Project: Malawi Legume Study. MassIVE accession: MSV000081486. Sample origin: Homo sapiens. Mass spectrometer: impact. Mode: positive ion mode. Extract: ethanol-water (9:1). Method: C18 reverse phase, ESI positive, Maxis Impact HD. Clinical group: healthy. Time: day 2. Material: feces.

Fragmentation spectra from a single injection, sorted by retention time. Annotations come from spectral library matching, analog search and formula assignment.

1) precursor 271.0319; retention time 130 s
92.0499[6] [C6H6N+ (loss of C3H5N3O2S2)],
99.0792[2],
105.0359[2],
108.0426[14],
109.0476[5],
111.1213[2],
116.0259[6],
138.0630[2],
153.9451[2],
156.0119[100] [C6H6NO2S+ (loss of C3H5N3S)],
156.9855[2],
157.0125[8],
158.0018[3] [C4H4N3O2S+ (loss of C5H7NS)],
178.9836[2],
186.0555[2],
221.0387[2],
232.9375[2],
237.0286[1],
246.8817[2],
247.0198[3],
266.9183[2],
271.0329[42] [C9H11N4O2S2+ precursor]
Result: [M+H]+, C9H10N4O2S2, Cc1nnc(NS(=O)(=O)c2ccc(N)cc2)s1, sulfamethizole [level 2]

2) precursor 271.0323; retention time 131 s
92.0495[8] [C6H6N+ (loss of C3H5N3O2S2)],
108.0436[12] [C6H6NO+ (loss of C3H5N3OS2)],
109.0465[2],
110.0619[1],
116.0258[5],
156.0116[100] [C6H6NO2S+ (loss of C3H5N3S)],
157.0149[6],
158.0072[3],
271.0337[49] [C9H11N4O2S2+ precursor]
Result: sulfamethizole, C9H10N4O2S2, [M+H]+, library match (level 2). SMILES Cc1nnc(NS(=O)(=O)c2ccc(N)cc2)s1

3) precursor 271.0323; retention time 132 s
92.0487[9] [C6H6N+ (loss of C3H5N3O2S2)],
108.0440[13] [C6H6NO+ (loss of C3H5N3OS2)],
109.0476[1],
110.0575[1],
116.0269[4] [C3H6N3S+ (loss of C6H5NO2S)],
156.0116[100] [C6H6NO2S+ (loss of C3H5N3S)],
157.0140[9],
158.0084[2] [C6H8NS2+ (loss of C3H3N3O2)],
271.0324[52] [C9H11N4O2S2+ precursor]
Result: C9H10N4O2S2, seen as [M+H]+. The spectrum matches sulfamethizole, Cc1nnc(NS(=O)(=O)c2ccc(N)cc2)s1 (MSI level 2).

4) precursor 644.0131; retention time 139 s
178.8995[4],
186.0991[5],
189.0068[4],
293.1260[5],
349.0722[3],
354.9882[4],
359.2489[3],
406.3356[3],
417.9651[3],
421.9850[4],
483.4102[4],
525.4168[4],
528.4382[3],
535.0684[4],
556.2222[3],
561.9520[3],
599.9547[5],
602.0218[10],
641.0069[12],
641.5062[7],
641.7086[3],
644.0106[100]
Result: Unassigned.

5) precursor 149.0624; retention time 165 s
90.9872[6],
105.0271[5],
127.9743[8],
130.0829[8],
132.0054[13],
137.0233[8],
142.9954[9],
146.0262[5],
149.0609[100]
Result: Not annotated.

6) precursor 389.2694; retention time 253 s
143.0850[7] [C11H11+],
169.1016[8] [C13H13+],
185.1337[7] [C14H17+],
199.1499[7],
211.1478[8] [C16H19+ (loss of C8H18O4)],
225.1646[9] [C17H21+ (loss of C7H16O4)],
227.1468[7],
229.1591[8] [C16H21O+ (loss of C8H16O3)],
235.1495[9],
241.1588[8] [C17H21O+ (loss of C7H16O3)],
245.1564[17],
253.1568[7],
271.1689[18] [C18H23O2+ (loss of C6H14O2)],
311.2026[9] [C21H27O2+ (loss of C3H10O2)],
317.2284[12] [C24H29+ (loss of H8O4)],
335.2394[41] [C24H31O+ (loss of 3 H2O)],
336.2413[12],
353.2504[100] [C24H33O2+ (loss of 2 H2O)],
354.2524[21],
371.2585[48] [C24H35O3+ (loss of H2O)],
372.2574[12],
389.2701[58] [C24H37O4+ precursor]
Result: The ion is C24H37O4+. Likely class: Steroids and steroid derivatives.

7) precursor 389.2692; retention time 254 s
133.1034[9],
143.0864[5] [C11H11+],
175.1135[6],
183.1176[5] [C14H15+],
193.1204[6],
197.1336[6] [C15H17+ (loss of C9H20O4)],
209.1338[6] [C16H17+ (loss of C8H20O4)],
211.1476[7] [C16H19+ (loss of C8H18O4)],
227.1454[5],
243.1406[5],
243.1733[4] [C17H23O+ (loss of C7H14O3)],
245.1536[11] [C16H21O2+ (loss of C8H16O2)],
271.1688[11] [C18H23O2+ (loss of C6H14O2)],
311.2007[5] [C21H27O2+ (loss of C3H10O2)],
317.2271[12] [C24H29+ (loss of H8O4)],
335.2367[38] [C24H31O+ (loss of 3 H2O)],
336.2424[10],
353.2480[100] [C24H33O2+ (loss of 2 H2O)],
354.2522[30],
371.2602[54] [C24H35O3+ (loss of H2O)],
372.2603[13],
389.2692[69] [C24H37O4+ precursor]
Result: The ion is C24H37O4+.

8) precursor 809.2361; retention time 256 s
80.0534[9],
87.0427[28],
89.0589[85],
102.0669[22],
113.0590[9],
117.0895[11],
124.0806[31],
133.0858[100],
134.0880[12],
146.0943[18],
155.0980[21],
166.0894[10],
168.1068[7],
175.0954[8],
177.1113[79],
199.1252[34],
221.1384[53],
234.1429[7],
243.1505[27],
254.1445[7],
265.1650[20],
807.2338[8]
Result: Unknown.

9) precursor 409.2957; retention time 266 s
99.0598[9],
119.0878[9],
120.0870[11],
135.1167[19] [C10H15+],
157.1048[10],
159.1133[19],
175.1492[13] [C13H19+],
185.1334[10] [C14H17+],
197.1374[8],
209.1395[10] [C9H21O5+],
213.1643[8] [C16H21+ (loss of C8H20O5)],
247.1820[9],
277.1684[12],
309.2551[12],
337.2583[13],
337.9958[10],
354.9587[11],
355.2633[77] [C24H35O2+ (loss of 3 H2O)],
356.2640[31],
357.2745[12],
373.2740[100] [C24H37O3+ (loss of 2 H2O)],
374.2747[11]
Result: The ion is C24H41O5+.
Chance of each structure for C24H40O5 [M+H]+: Muricholic acid, CC(CCC(=O)O)C1CCC2C3C(O)C(O)C4CC(O)CCC4(C)C3CCC12C (0.08) | cholic acid, CC(CCC(=O)O)C1CCC2C3C(O)CC4CC(O)CCC4(C)C3CC(O)C12C (0.03) | something else (0.89)

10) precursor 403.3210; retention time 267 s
81.0679[4],
95.0861[4] [C7H11+],
129.0916[10] [C7H13O2+],
145.1025[5] [C11H13+],
147.1166[9] [C11H15+],
157.1019[6] [C12H13+],
187.1493[4] [C14H19+],
189.1619[4],
227.1808[6] [C17H23+ (loss of C9H20O3)],
239.1817[4],
241.1976[5],
253.1990[5],
254.2026[4],
255.2131[6],
323.2766[6],
349.2882[14] [C26H37+ (loss of 3 H2O)],
367.2969[5] [C26H39O+ (loss of 2 H2O)],
368.3070[4],
385.3119[100] [C26H41O2+ (loss of H2O)],
386.3164[23],
387.3221[6],
403.3199[33] [C26H43O3+ precursor]
Result: The ion is C26H43O3+.

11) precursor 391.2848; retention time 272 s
119.0847[4],
133.1007[6] [C10H13+],
145.1021[6] [C11H13+],
147.1159[4] [C11H15+],
159.1175[4],
161.1321[4],
183.1202[3],
185.1331[6] [C14H17+],
193.1212[5] [C12H17O2+ (loss of C12H22O2)],
201.1648[4],
213.1672[7],
261.1837[4] [C17H25O2+ (loss of C7H14O2)],
273.1880[4],
309.2542[3],
319.2436[4] [C24H31+ (loss of H8O4)],
337.2499[7],
338.2538[4],
355.2637[100] [C24H35O2+ (loss of 2 H2O)],
356.2678[24],
373.2744[23] [C24H37O3+ (loss of H2O)],
374.2799[4],
391.2836[7] [C24H39O4+ precursor]
Result: The ion is C24H39O4+.

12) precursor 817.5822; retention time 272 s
159.1163[2],
199.1487[2],
213.1643[3],
227.1808[2],
245.1534[4],
247.1705[2],
254.2044[2],
261.1849[2],
273.1860[2],
319.2437[1],
337.2524[4] [C24H33O+],
355.2639[100] [C24H35O2+],
356.2672[26],
357.2683[3],
373.2740[60] [C24H37O3+],
374.2774[17],
375.2796[2],
391.2842[5] [C24H39O4+],
781.5637[2],
799.5701[6] [C48H79O9+ (loss of H2O)],
800.5742[4],
817.5814[22] [C48H81O10+ precursor]
Result: The ion is C48H81O10+. Likely class: Steroids and steroid derivatives.
Chance of each structure for C24H40O5 [2M+H]+: cholic acid, CC(CCC(=O)O)C1CCC2C3C(O)CC4CC(O)CCC4(C)C3CC(O)C12C (0.30) | something else (0.70)

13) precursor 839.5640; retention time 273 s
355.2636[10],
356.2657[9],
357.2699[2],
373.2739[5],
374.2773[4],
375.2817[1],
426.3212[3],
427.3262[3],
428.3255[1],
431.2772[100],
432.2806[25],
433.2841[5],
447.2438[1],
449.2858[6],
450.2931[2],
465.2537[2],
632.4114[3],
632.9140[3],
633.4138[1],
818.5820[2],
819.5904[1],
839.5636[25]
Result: The ion is C48H80NaO10+. Likely class: Steroids and steroid derivatives.

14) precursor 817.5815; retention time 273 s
102.0676[2],
133.0844[3],
185.1331[3],
193.1198[3],
213.1643[5] [C16H21+],
245.1519[3],
247.1678[2],
255.2122[3],
319.2404[2],
337.2480[2],
338.2566[2],
355.2639[100] [C24H35O2+],
356.2681[25],
357.2710[2],
373.2736[65] [C24H37O3+],
374.2768[14],
375.2764[3],
391.2884[5],
781.5585[3],
799.5676[6] [C48H79O9+ (loss of H2O)],
800.5774[3],
817.5797[23] [C48H81O10+ precursor]
Result: The ion is C48H81O10+. Likely class: Steroids and steroid derivatives.
Chance of each structure for C24H40O5 [2M+H]+: cholic acid, CC(CCC(=O)O)C1CCC2C3C(O)CC4CC(O)CCC4(C)C3CC(O)C12C (0.30) | something else (0.70)

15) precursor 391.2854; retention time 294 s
131.0858[7],
133.0978[10],
135.1156[5],
151.1116[7],
159.1159[8] [C12H15+],
165.1256[5],
185.1260[5],
199.1501[9],
213.1672[6],
247.1713[8] [C16H23O2+ (loss of C8H16O2)],
299.1336[5],
337.2520[33] [C24H33O+ (loss of 3 H2O)],
338.2572[6],
355.2624[100] [C24H35O2+ (loss of 2 H2O)],
356.2647[30],
358.0097[8],
360.0065[8],
373.2341[9],
373.2737[93] [C24H37O3+ (loss of H2O)],
374.2793[20],
389.2516[5],
391.2799[11] [C24H39O4+ precursor]
Result: [M+H]+ of C24H38O4. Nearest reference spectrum 3a,7k-chenodeoxy-cholic-acid, CC(CCC(=O)O)C1CCC2C3C(=O)CC4CC(O)CCC4(C)C3CCC12C; the fit is partial, so an isomer is as likely.

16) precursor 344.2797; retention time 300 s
85.0286[33] [C4H5O2+],
86.0302[2],
95.0185[4],
101.0965[3] [C6H13O+],
117.0920[3] [C6H13O2+],
152.0609[3],
163.0768[6],
164.0835[3],
167.1109[4],
172.1110[2] [C12H14N+ (loss of C7H24O4)],
194.9319[3],
219.0407[3],
221.0867[3],
285.2070[6] [C16H29O4+ (loss of C3H9N)],
298.9957[4],
303.2057[3],
309.1619[3],
324.8624[5],
325.2581[5],
326.2713[3] [C19H36NO3+ (loss of H2O)],
327.2583[4],
344.2804[100] [C19H38NO4+ precursor]
Result: The ion is C19H38NO4+. Likely class: Fatty Acyls.

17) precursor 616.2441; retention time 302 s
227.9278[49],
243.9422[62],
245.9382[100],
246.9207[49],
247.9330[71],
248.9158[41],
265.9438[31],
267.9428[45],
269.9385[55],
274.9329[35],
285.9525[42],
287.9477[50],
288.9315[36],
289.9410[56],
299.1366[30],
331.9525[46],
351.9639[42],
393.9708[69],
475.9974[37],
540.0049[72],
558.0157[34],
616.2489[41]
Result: No confident match or formula.

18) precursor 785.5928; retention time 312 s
121.0987[2],
149.1351[3],
175.1482[4],
189.1628[4],
193.1268[2],
203.1805[2],
215.1795[2],
216.1835[2],
229.1606[2],
247.1708[3],
249.1919[2],
257.2273[2],
275.2032[3],
321.2595[2],
339.2670[3],
357.2790[100] [C24H37O2+],
358.2812[24],
359.2886[3],
375.2894[16] [C24H39O3+],
376.2950[2],
393.2974[2],
785.5894[3] [C48H81O8+ precursor]
Result: The ion is C48H81O8+. Likely class: Steroids and steroid derivatives.
Chance of each structure for C24H40O4 [2M+H]+: ChenoDeoxyCholic acid, CC(CCC(=O)O)C1CCC2C3C(O)CC4CC(O)CCC4(C)C3CCC12C (0.30) | Hyodeoxycholic acid, CC(CCC(=O)O)C1CCC2C3CC(O)C4CC(O)CCC4(C)C3CCC12C (0.06) | something else (0.64)

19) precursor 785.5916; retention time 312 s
133.0817[4],
151.0110[4],
162.0960[4],
175.1282[5],
195.1367[8] [C12H19O2+],
211.7550[4],
247.1724[10],
257.0689[5],
257.2202[7],
309.1201[14],
337.1050[5] [C20H17O5+],
357.2780[100] [C24H37O2+],
358.2817[30],
375.2907[6] [C24H39O3+],
393.2993[5] [C24H41O4+],
413.2351[7] [C25H33O5+],
485.1642[4],
497.1482[6],
622.0473[6],
625.2396[4],
783.0771[4],
783.2845[12]
Result: The ion is C48H81O8+.

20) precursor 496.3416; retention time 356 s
86.0960[4],
101.0700[4],
124.9980[4],
184.0469[5],
184.0736[100] [C5H15NO4P+],
185.0731[11],
186.0688[3],
201.0830[2],
288.0622[2],
313.1683[3],
323.6552[3],
353.2957[4],
389.6855[3],
393.2465[7],
411.4961[2],
433.1703[3],
461.5236[3],
462.1003[3],
478.3209[4],
481.3722[3],
493.3187[5],
496.3439[42] [C24H51NO7P+ precursor]
Result: The ion is C24H51NO7P+.

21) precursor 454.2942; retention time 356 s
80.9454[5],
155.0117[5],
182.0851[5],
216.0626[13] [C5H15NO6P+],
241.0137[5],
242.2866[5],
285.2458[5],
311.1468[5],
312.9068[5],
313.1220[5],
313.2743[100] [C19H37O3+ (loss of C2H8NO4P)],
314.2793[12],
339.2362[7],
345.0491[6],
352.9195[7],
356.0864[6],
377.4568[5],
393.2487[6],
419.2495[5],
436.2949[7],
452.3127[5],
454.2941[35] [C21H45NO7P+ precursor]
Result: [M+H]+ of LPE 16:0, C21H44NO7P (rule-based lipid annotation).

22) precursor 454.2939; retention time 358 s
107.0852[3],
109.1041[3],
115.0749[4],
155.0119[5],
216.0600[7],
239.0255[3],
261.1065[3],
262.0441[3],
282.2814[11] [C18H36NO+ (loss of C3H9O6P)],
313.2746[100] [C19H37O3+ (loss of C2H8NO4P)],
314.2782[24],
315.2818[8],
349.1852[3],
386.0558[4],
387.1323[3],
393.2387[13] [C19H38O6P+ (loss of C2H7NO)],
411.1271[4],
413.3061[6],
436.2821[26] [C21H43NO6P+ (loss of H2O)],
436.3307[4],
452.3690[4],
454.2910[43] [C21H45NO7P+ precursor]
Result: [M+H]+ of LPE 16:0, C21H44NO7P (rule-based lipid annotation).

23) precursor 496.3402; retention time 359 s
86.0937[2],
106.0508[1],
117.0893[1],
125.0006[8] [C2H6O4P+],
179.0138[1],
184.0732[100] [C5H15NO4P+],
185.0753[6],
186.0780[1],
203.1508[1],
313.2773[3],
331.1769[1],
350.1986[1],
353.3141[2],
430.0419[2],
438.2172[1],
454.2500[1],
476.1401[1],
478.3301[1],
481.3401[1],
485.2819[1],
493.1551[2],
496.3383[42] [C24H51NO7P+ precursor]
Result: The ion is C24H51NO7P+. Likely class: Glycerophospholipids.

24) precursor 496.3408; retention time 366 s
86.0968[3] [C5H12N+],
104.1068[19] [C5H14NO+],
105.1092[2],
125.0004[4] [C2H6O4P+],
184.0740[53] [C5H15NO4P+],
185.0775[3],
258.1095[1],
313.2729[3] [C19H37O3+ (loss of C5H14NO4P)],
478.3315[4] [C24H49NO6P+ (loss of H2O)],
479.3329[1],
496.3398[100] [C24H51NO7P+ precursor]
Result: [M+H]+ of LPC 16:0, C24H50NO7P (rule-based lipid annotation). The spectrum gives chain length, not branching or attachment site.

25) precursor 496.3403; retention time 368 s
86.0958[3] [C5H12N+],
104.1065[21] [C5H14NO+],
105.1087[1],
124.9991[5] [C2H6O4P+],
163.0160[1],
184.0737[52] [C5H15NO4P+],
185.0771[3],
186.0781[1],
258.1104[2],
313.2746[2] [C19H37O3+ (loss of C5H14NO4P)],
478.3299[3] [C24H49NO6P+ (loss of H2O)],
479.3339[2],
496.3404[100] [C24H51NO7P+ precursor]
Result: lysophosphatidylcholine; LPC 16:0; C24H50NO7P; [M+H]+.
